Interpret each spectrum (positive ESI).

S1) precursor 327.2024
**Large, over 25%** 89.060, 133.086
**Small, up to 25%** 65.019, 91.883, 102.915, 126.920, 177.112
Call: [M+H]+ of C14H30O8: heptaethylene glycol, OCCOCCOCCOCCOCCOCCOCCO. Likely class: Organooxygen compounds. Estimated probability 0.96. Retention 1.8 min.
Fragment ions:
- 89.060: C4H9O2+ (piece *CCOCCO)
- 133.086: C6H13O3+ (piece *CCOCCOCCO)
- 177.112: C8H17O4+ (piece *CCOCCOCCOCCO)
Possible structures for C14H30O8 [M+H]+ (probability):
- heptaethylene glycol, OCCOCCOCCOCCOCCOCCOCCO 96%
- something else 4%

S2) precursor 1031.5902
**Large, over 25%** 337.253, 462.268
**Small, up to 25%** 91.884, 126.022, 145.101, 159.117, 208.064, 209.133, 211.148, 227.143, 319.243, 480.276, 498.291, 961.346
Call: The ion is C52H91N2O14S2+. Likely class: Steroids and steroid derivatives. Estimated probability 1.00. Retention 2.7 min.
Fragment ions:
- 126.022: C2H8NO3S+
- 145.101: C11H13+
- 159.117: C12H15+
- 208.064: C7H14NO4S+
- 211.148: C16H19+
- 227.143: C16H19O+
Possible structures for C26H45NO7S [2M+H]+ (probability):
- Taurocholic acid, CC(CCC(=O)NCCS(=O)(=O)O)C1CCC2C3C(O)CC4CC(O)CCC4(C)C3CC(O)C12C 30%
- something else 70%

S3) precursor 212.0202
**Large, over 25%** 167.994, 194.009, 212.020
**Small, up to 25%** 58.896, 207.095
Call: C9H10NOS2+; most likely C9H9NOS2 as [M+H]+. No structure assigned. Estimated probability 0.91. Retention 2.7 min.
Fragment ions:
- 167.994: C7H6NS2+ (loss of C2H4O)
- 194.009: C9H8NS2+ (loss of H2O)
- 212.020: C9H10NOS2+ (precursor)
Possible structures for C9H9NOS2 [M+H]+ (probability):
- 2-(1,3-benzothiazol-2-ylsulfanyl)ethanol, OCCSc1nc2ccccc2s1 43%
- 3-(2-hydroxyethyl)-1,3-benzothiazole-2-thione, OCCn1c(=S)sc2ccccc21 4%
- something else 53%

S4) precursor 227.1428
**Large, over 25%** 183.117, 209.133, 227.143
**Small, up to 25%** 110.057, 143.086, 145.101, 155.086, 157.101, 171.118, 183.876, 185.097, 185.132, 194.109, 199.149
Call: The ion is C16H19O+. Estimated probability 1.00. Retention 3.1 min.
Fragment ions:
- 143.086: C11H11+ (loss of C5H8O)
- 145.101: C11H13+ (loss of C5H6O)
- 155.086: C12H11+ (loss of C4H8O)
- 157.101: C12H13+ (loss of C4H6O)
- 171.118: C13H15+ (loss of C3H4O)
- 183.117: C14H15+ (loss of C2H4O)
- 185.097: C13H13O+ (loss of C3H6)
- 185.132: C14H17+ (loss of C2H2O)
- 194.109: C15H14+•
- 199.149: C15H19+ (loss of CO)
- 209.133: C16H17+ (loss of H2O)
- 227.143: C16H19O+ (precursor)

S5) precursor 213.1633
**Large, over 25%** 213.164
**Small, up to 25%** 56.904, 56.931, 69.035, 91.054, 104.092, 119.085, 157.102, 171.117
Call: The ion is C16H21+. Estimated probability 0.94. Retention 3.1 min.
Fragment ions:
- 91.054: C7H7+ (loss of C9H14)
- 119.085: C9H11+ (loss of C7H10)
- 157.102: C12H13+ (loss of C4H8)
- 171.117: C13H15+ (loss of C3H6)
- 213.164: C16H21+ (precursor)

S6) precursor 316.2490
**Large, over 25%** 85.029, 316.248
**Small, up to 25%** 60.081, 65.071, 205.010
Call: The ion is C17H34NO4+. Likely class: Fatty Acyls. Estimated probability 1.00. Retention 3.3 min.
Fragment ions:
- 60.081: C3H10N+
- 85.029: C4H5O2+
- 316.248: C17H34NO4+ (precursor)

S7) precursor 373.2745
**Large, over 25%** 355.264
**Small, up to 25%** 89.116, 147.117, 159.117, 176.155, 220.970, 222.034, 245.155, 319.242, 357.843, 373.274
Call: The ion is C24H37O3+. Likely class: Steroids and steroid derivatives. Estimated probability 1.00. Retention 3.6 min.
Fragment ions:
- 147.117: C11H15+
- 159.117: C12H15+
- 245.155: C16H21O2+ (loss of C8H16O)
- 319.242: C24H31+ (loss of 3 H2O)
- 355.264: C24H35O2+ (loss of H2O)
- 373.274: C24H37O3+ (precursor)

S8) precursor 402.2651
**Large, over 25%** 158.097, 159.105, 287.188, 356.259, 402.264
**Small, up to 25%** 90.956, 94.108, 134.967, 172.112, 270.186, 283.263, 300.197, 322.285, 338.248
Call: C24H36NO4+; most likely C24H35NO4 as [M+H]+. No structure assigned. Likely class: Carboxylic acids and derivatives. Estimated probability 0.95. Retention 5.8 min.
Fragment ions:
- 158.097: C11H12N+
- 159.105: C11H13N+•
- 172.112: C12H14N+
- 270.186: C18H24NO+ (loss of C6H12O3)
- 287.188: C18H25NO2+•
- 300.197: C19H26NO2+ (loss of C5H10O2)
- 338.248: C23H32NO+ (loss of CH2O2 + H2O)
- 356.259: C23H34NO2+ (loss of CH2O2)
- 402.264: C24H36NO4+ (precursor)

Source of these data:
Organism: Homo sapiens
MS platform: Q Exactive
Study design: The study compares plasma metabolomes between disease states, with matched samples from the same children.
This injection: method: C18 reverse phase, positive mode, Q Exactive; clinical group: Kawasaki disease, acute illness; extract: methanol-water 4:1; material: blood plasma
Study: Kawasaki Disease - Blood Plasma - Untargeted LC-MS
